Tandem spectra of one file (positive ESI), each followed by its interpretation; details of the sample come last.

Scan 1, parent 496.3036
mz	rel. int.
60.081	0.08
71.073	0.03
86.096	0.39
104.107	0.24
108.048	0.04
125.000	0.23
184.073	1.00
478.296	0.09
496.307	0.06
Lipid PC 15:0 (C23H46NO8P, [M+H]+); chains and positions are not fixed. Confidence 0.94. It comes off at 5.0 min.

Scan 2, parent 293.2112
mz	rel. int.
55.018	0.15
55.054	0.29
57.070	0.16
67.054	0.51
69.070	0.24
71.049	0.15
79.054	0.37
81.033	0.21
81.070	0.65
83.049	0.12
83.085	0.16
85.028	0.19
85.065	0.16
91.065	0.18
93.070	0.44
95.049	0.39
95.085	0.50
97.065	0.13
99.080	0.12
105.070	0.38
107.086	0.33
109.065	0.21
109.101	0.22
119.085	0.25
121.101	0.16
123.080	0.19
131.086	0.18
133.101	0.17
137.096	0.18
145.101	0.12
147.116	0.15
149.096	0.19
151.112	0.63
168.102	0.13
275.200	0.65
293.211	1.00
Composition C18H29O3+; not identified further. Class: Fatty Acyls. Confidence 1.00. It comes off at 5.0 min.

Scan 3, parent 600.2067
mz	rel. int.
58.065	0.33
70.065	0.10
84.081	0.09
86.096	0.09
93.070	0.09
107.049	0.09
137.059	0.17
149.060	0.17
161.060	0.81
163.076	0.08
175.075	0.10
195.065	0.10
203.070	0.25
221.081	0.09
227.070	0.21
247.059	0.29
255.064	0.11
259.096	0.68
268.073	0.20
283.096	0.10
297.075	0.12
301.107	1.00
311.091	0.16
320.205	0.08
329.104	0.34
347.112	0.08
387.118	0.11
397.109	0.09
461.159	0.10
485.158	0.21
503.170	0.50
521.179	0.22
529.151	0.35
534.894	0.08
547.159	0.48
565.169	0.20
Composition C30H34NO12+; not identified further. Confidence 0.99. It comes off at 5.0 min.

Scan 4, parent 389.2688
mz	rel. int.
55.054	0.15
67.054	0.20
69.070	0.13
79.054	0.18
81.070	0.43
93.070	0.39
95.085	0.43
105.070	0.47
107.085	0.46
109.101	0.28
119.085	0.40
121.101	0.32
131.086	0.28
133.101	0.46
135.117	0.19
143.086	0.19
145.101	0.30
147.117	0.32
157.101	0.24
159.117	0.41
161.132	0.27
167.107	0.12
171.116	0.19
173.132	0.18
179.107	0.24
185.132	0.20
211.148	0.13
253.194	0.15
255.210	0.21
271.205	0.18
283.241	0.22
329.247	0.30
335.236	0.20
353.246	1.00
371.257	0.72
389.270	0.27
Level 3: related to the [M+H-H2O]+ ion of cholic acid, CC(CCC(=O)O)C1CCC2C3C(O)CC4CC(O)CCC4(C)C3CC(O)C12C, with -H2 (-2.0157 Da). That gives C24H37O4+. Treat the relationship as a lead only. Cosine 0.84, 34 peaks. It comes off at 5.0 min.

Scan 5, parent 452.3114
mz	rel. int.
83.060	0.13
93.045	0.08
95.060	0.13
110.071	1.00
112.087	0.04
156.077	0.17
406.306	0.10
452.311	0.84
C24H42N3O5+; most likely C24H41N3O5 as [M+H]+. No structure assigned. Confidence 0.93. It comes off at 5.0 min.
Chance of each structure for C24H41N3O5 [M+H]+: O=C(O)CCCCCCCCCCCCCCCCC(=O)NC(Cc1cnc[nH]1)C(=O)O (in silico) 9% | O=C(CCCCCCCC1OC1CCCCCCCCO)NC(Cc1cnc[nH]1)C(=O)O (in silico) 5% | something else 86%

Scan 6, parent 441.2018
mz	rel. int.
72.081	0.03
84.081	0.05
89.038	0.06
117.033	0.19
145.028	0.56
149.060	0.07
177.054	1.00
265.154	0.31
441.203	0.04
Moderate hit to Diferuloyl putrescine, COc1cc(C=CC(=O)NCCCCNC(=O)C=Cc2ccc(O)c(OC)c2)ccc1O; C24H28N2O6 as [M+H]+. The formula is firmer than the structure. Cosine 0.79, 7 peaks. It comes off at 5.0 min.

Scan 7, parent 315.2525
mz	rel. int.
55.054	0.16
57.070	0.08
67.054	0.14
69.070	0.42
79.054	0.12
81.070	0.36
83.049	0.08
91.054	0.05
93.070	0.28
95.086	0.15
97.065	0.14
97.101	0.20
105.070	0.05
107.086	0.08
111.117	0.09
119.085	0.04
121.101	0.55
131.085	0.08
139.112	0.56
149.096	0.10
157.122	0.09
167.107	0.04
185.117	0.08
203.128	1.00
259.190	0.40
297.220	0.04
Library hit: Dibutyl sebacate; C18H34O4; [M+H]+; CCCCOC(=O)CCCCCCCCC(=O)OCCCC. It comes off at 5.0 min.

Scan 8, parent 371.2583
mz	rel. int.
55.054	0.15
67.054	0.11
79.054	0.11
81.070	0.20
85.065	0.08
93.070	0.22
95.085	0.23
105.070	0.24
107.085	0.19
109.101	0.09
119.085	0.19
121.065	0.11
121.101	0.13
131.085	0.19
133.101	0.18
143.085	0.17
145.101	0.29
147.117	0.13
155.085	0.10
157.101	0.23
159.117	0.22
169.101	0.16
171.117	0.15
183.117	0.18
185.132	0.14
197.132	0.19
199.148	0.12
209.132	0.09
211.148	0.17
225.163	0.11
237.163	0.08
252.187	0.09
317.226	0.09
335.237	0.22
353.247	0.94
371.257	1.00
Composition C24H35O3+; not identified further. Possibly formed in the source. Confidence 0.99. It comes off at 5.0 min.

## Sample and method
Sample origin: Mus musculus
MS platform: Q Exactive
This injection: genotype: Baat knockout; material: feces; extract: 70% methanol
Dataset: BAAT knockout mouse metabolome
Accession: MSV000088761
